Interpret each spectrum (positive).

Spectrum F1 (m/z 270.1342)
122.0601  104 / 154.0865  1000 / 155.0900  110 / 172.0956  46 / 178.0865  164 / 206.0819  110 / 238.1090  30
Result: The ion is C13H20NO5+. Elutes at 4.0 min.
Peaks: m/z 122.0601 C7H8NO+; m/z 154.0865 C8H12NO2+; m/z 178.0865 C10H12NO2+; m/z 206.0819 C11H12NO3+

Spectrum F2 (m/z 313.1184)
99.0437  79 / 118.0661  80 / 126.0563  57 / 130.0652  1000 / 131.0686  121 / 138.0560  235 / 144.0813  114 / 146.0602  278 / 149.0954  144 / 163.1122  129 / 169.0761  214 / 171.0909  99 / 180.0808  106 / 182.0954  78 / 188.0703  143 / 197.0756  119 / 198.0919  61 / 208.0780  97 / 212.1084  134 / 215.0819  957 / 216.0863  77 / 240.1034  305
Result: Ion C17H17N2O4+, likely [M+H]+ of C17H16N2O4; structure open. Elutes at 4.1 min.
Peaks: m/z 99.0437 C5H7O2+; m/z 118.0661 C8H8N+; m/z 130.0652 C9H8N+; m/z 138.0560 C7H8NO2+; m/z 144.0813 C10H10N+; m/z 146.0602 C9H8NO+; m/z 149.0954 C10H13O+; m/z 169.0761 C11H9N2+; m/z 180.0808 C13H10N+; m/z 188.0703 C11H10NO2+; m/z 198.0919 C13H12NO+; m/z 212.1084 C14H14NO+; m/z 215.0819 C12H11N2O2+; m/z 240.1034 C15H14NO2+

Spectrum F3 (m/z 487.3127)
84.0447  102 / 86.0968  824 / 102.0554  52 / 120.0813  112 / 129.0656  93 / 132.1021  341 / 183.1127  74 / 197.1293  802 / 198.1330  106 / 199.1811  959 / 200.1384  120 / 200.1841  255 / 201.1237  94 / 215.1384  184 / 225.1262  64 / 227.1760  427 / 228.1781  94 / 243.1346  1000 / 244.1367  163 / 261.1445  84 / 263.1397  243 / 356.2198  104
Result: Ion C23H43N4O7+, likely [M+H]+ of C23H42N4O7; structure open. Elutes at 4.1 min.
Peaks: m/z 84.0447 C4H6NO+; m/z 86.0968 C5H12N+; m/z 102.0554 C4H8NO2+; m/z 120.0813 C8H10N+; m/z 129.0656 C5H9N2O2+; m/z 132.1021 C6H14NO2+; m/z 183.1127 C9H15N2O2+; m/z 197.1293 C10H17N2O2+; m/z 199.1811 C11H23N2O+; m/z 201.1237 C9H17N2O3+; m/z 215.1384 C10H19N2O3+; m/z 227.1760 C12H23N2O2+; m/z 243.1346 C11H19N2O4+; m/z 261.1445 C11H21N2O5+; m/z 263.1397 C14H19N2O3+

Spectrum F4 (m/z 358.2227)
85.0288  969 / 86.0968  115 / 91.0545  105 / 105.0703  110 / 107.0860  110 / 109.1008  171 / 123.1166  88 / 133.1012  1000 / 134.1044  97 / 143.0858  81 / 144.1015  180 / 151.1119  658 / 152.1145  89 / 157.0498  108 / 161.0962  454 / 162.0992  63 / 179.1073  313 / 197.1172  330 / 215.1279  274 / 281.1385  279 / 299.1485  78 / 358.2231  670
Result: CAR 11:2;O2, C18H31NO6, [M+H]+; acylcarnitine by its class-specific fragments. Only the carbons, unsaturation and extra oxygens of the chain are known. Elutes at 4.1 min.
Peaks: m/z 85.0288 C4H5O2+; m/z 86.0968 C5H12N+; m/z 91.0545 C7H7+; m/z 105.0703 C8H9+; m/z 107.0860 C8H11+; m/z 109.1008 C8H13+; m/z 123.1166 C9H15+; m/z 133.1012 C10H13+; m/z 143.0858 C11H11+; m/z 144.1015 C7H14NO2+; m/z 151.1119 C10H15O+; m/z 157.0498 C7H9O4+; m/z 161.0962 C11H13O+; m/z 179.1073 C11H15O2+; m/z 197.1172 C11H17O3+; m/z 215.1279 C11H19O4+; m/z 281.1385 C15H21O5+; m/z 299.1485 C15H23O6+; m/z 358.2231 precursor

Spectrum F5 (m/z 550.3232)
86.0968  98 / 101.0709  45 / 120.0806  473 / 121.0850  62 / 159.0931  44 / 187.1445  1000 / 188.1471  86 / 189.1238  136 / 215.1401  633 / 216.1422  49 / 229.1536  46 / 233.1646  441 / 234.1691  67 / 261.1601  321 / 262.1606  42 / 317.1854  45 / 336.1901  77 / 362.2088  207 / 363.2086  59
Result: Ion C27H44N5O7+, likely [M+H]+ of C27H43N5O7; structure open. Class: Polypeptides. Elutes at 4.1 min.
Peaks: m/z 86.0968 C5H12N+; m/z 101.0709 C4H9N2O+; m/z 120.0806 C8H10N+; m/z 187.1445 C9H19N2O2+; m/z 189.1238 C8H17N2O3+; m/z 215.1401 C10H19N2O3+; m/z 233.1646 C14H21N2O+; m/z 261.1601 C15H21N2O2+; m/z 317.1854 C18H25N2O3+; m/z 362.2088 C19H28N3O4+

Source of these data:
Source: Kyphosus
Mass spectrometer: maXis
Preparation in this study: Digesta homogenized in 50% MeOH/H2O (1:20 w/v), extracted at 4 C, dried, reconstituted with sulfadimethoxine internal standard. Kinetex polar C18 column, water/acetonitrile with 0.1% formic acid, Bruker maXis HD qToF, ESI positive, DDA.
Study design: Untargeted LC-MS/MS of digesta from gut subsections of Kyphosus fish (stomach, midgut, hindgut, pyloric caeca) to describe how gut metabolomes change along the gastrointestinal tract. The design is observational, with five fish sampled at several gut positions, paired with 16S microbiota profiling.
Run details: method: polar C18, ESI positive, DDA, maXis HD; gut section: midgut 2; material: gut digesta; extract: 50% MeOH/H2O
Data set: Fishgut Samples from Kona June 2019
Keywords: fish, gut, GI tract, pyloric caecum, stomach
MassIVE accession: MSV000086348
